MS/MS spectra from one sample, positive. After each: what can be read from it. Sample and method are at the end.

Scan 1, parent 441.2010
- 177.054: 100 C10H9O3+ feruloyl acylium
- 145.028: 25 C9H5O2+
- 265.154: 25 C14H21N2O3+ (*NCCCCNC(=O)C=Cc1ccc(O)c(OC)c1)
- 178.058: 5
- 248.127: 4 C14H18NO3+ (*CCCCNC(=O)C=Cc1ccc(O)c(OC)c1)
Call: [M+H]+, C24H28N2O6, COc1cc(C=CC(=O)NCCCCNC(=O)C=Cc2ccc(O)c(OC)c2)ccc1O, Diferuloyl putrescine [level 2]. Eluted at 3.7 min.

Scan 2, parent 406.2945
- 406.296: 100 C24H40NO4+ precursor
- 388.284: 26 C24H38NO3+ loss of H2O
- 70.065: 7 C4H8N+
- 370.273: 7 C24H36NO2+ loss of 2 H2O
- 353.247: 7 C24H33O2+ loss of 2 H2O + NH3
- 388.210: 6
- 95.085: 4 C7H11+
- 145.101: 4 C11H13+
- 84.081: 3 C5H10N+
- 161.132: 3 C12H17+
- 119.086: 3 C9H11+
- 159.116: 3 C12H15+
- 107.085: 3 C8H11+
- 187.148: 3 C14H19+
- 121.101: 3 C9H13+
- 93.069: 3 C7H9+
- 225.164: 2
- 105.070: 2 C8H9+
- 133.101: 2 C10H13+
- 116.070: 2 C5H10NO2+
- 81.070: 2 C6H9+
- 175.111: 2 C12H15O+
Call: Composition C24H40NO4+; not identified further. Estimated probability 0.99. Eluted at 3.8 min.

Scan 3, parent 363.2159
- 175.112: 100 C12H15O+
- 193.122: 66 C12H17O2+
- 345.206: 54 C21H29O4+ loss of H2O
- 363.219: 45 C21H31O5+ precursor
- 147.116: 37 C11H15+
- 105.070: 19 C8H9+
- 91.055: 5 C7H7+
- 86.097: 5
- 346.207: 5
- 119.086: 4 C9H11+
- 81.070: 4 C6H9+
- 177.128: 4 C12H17O+
- 84.081: 4
- 151.076: 4
- 327.197: 4
- 281.190: 4
- 145.101: 3
- 107.086: 3
- 70.065: 3
- 189.129: 3
Call: Composition C21H31O5+; not identified further. Estimated probability 1.00. Eluted at 3.7 min.
Chance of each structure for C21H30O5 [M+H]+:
- Poststerone, CC(=O)C1CCC2(O)C3=CC(=O)C4CC(O)C(O)CC4(C)C3CCC12C: 12%
- Chaetopenoid D, CCC(C=CC=CC(=O)OC1C=CC2=CC(O)C(O)CC2(C)C1C)CO: 11%
- none of these: 77%

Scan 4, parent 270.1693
- 76.039: 100 C2H6NO2+
- 149.132: 68 C11H17+
- 113.096: 56 C7H13O+
- 153.127: 48 C10H17O+
- 85.101: 43 C6H13+
- 270.169: 40 C14H24NO4+ precursor
- 93.070: 33 C7H9+
- 158.081: 32 C7H12NO3+
- 228.159: 29 C12H22NO3+ loss of C2H2O
- 107.085: 22 C8H11+
- 195.138: 16 C12H19O2+ loss of C2H5NO2
- 135.117: 16 C10H15+
- 81.070: 15 C6H9+
- 79.054: 14 C6H7+
- 95.085: 14 C7H11+
- 224.165: 13 C13H22NO2+ loss of CH2O2
- 67.055: 13 C5H7+
- 252.159: 12 C14H22NO3+ loss of H2O
- 177.127: 12 C12H17O+ loss of C2H7NO3
- 57.070: 11 C4H9+
- 121.101: 9 C9H13+
- 96.044: 9 C5H6NO+
Call: Composition C14H24NO4+; not identified further. Likely class: Carboxylic acids and derivatives. Estimated probability 1.00. Eluted at 3.8 min.

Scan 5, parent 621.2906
- 313.154: 100 C18H21N2O3+
- 311.138: 95 C18H19N2O3+
- 166.086: 74 C9H12NO2+
- 164.070: 65 C9H10NO2+
- 339.133: 62 C19H19N2O4+
- 140.070: 58 C7H10NO2+
- 337.118: 57 C19H17N2O4+
- 297.122: 53 C17H17N2O3+
- 148.075: 51 C9H10NO+
- 436.223: 50 C25H30N3O4+
- 452.217: 40 C25H30N3O5+
- 287.138: 40 C16H19N2O3+
- 462.201: 34 C26H28N3O5+
- 312.145: 28 C15H22NO6+
- 338.125: 18 C19H18N2O4+•
- 478.198: 17
- 124.076: 14 C7H10NO+
- 279.113: 14 C17H15N2O2+
- 298.131: 13 C17H18N2O3+•
- 146.060: 12 C9H8NO+
- 176.070: 10 C10H10NO2+
- 603.282: 8 C33H39N4O7+ loss of H2O
Call: C33H41N4O8+; most likely C33H40N4O8 as [M+H]+. No structure assigned. Estimated probability 0.98. Eluted at 3.7 min.

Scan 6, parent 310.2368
- 310.237: 100 C18H32NO3+ precursor
- 292.226: 43 C18H30NO2+ loss of H2O
- 156.076: 15
- 81.070: 13 C6H9+
- 156.012: 10
- 109.065: 9 C7H9O+
- 138.127: 8 C9H16N+
- 95.085: 8 C7H11+
- 250.089: 7
- 108.044: 7 C6H6NO+
- 93.070: 7 C7H9+
- 109.101: 6 C8H13+
- 84.081: 6 C5H10N+
- 228.048: 6
- 253.140: 5
- 264.083: 5
- 107.085: 5 C8H11+
- 121.101: 5 C9H13+
- 291.195: 5
- 99.080: 5 C6H11O+
- 292.195: 4
- 245.103: 3
Call: Composition C18H32NO3+; not identified further. Estimated probability 0.93. Eluted at 3.8 min.

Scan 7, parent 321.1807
- 168.102: 100 C9H14NO2+
- 150.091: 86 C9H12NO+
- 108.081: 62 C7H10N+
- 178.086: 62 C10H12NO2+
- 126.091: 42 C7H12NO+
- 275.175: 36 C16H23N2O2+ loss of CH2O2
- 196.096: 34 C10H14NO3+
- 83.086: 24 C6H11+
- 303.169: 24 C17H23N2O3+ loss of H2O
- 136.075: 15 C8H10NO+
- 55.055: 12 C4H7+
- 293.185: 8 C16H25N2O3+ loss of CO
- 233.165: 8 C14H21N2O+ loss of C3H4O3
- 119.085: 6 C9H11+
- 95.049: 6 C6H7O+
- 169.106: 5
- 81.070: 5 C6H9+
- 121.101: 5 C9H13+
Call: C17H25N2O4+; most likely C17H24N2O4 as [M+H]+. No structure assigned. Estimated probability 0.91. Eluted at 3.7 min.

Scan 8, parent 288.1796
- 76.039: 100 C2H6NO2+
- 149.132: 74 C11H17+
- 153.127: 70 C10H17O+
- 270.170: 60 C14H24NO4+ loss of H2O
- 93.070: 52 C7H9+
- 113.096: 38 C7H13O+
- 228.160: 34 C12H22NO3+ loss of C2H4O2
- 177.127: 31 C12H17O+
- 195.138: 30 C12H19O2+ loss of C2H7NO3
- 81.070: 25 C6H9+
- 85.101: 24 C6H13+
- 135.117: 23 C10H15+
- 158.081: 22 C7H12NO3+
- 107.085: 22 C8H11+
- 95.086: 22 C7H11+
- 67.054: 20 C5H7+
- 79.054: 18 C6H7+
- 121.101: 17 C9H13+
- 140.071: 16 C7H10NO2+
- 186.076: 15 C8H12NO4+
- 224.165: 9 C13H22NO2+ loss of CH2O2 + H2O
- 99.080: 9 C6H11O+
Call: C14H26NO5+; most likely C14H25NO5 as [M+H]+. No structure assigned. Estimated probability 0.80. Eluted at 3.8 min.

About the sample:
Species: Mus musculus
MS platform: Q Exactive
Preparation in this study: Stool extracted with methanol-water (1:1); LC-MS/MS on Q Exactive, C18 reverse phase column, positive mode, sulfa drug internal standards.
Material: stool
Treatment: MV
Time: necropsy
Extract: methanol-water (1:1)
Latitude and longitude as deposited: 42.06 N, 87.67 W
Strain: C57BL/6N
Sleep: sleep deprivation
Method: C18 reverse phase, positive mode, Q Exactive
Data set: ONR Primary - Stool
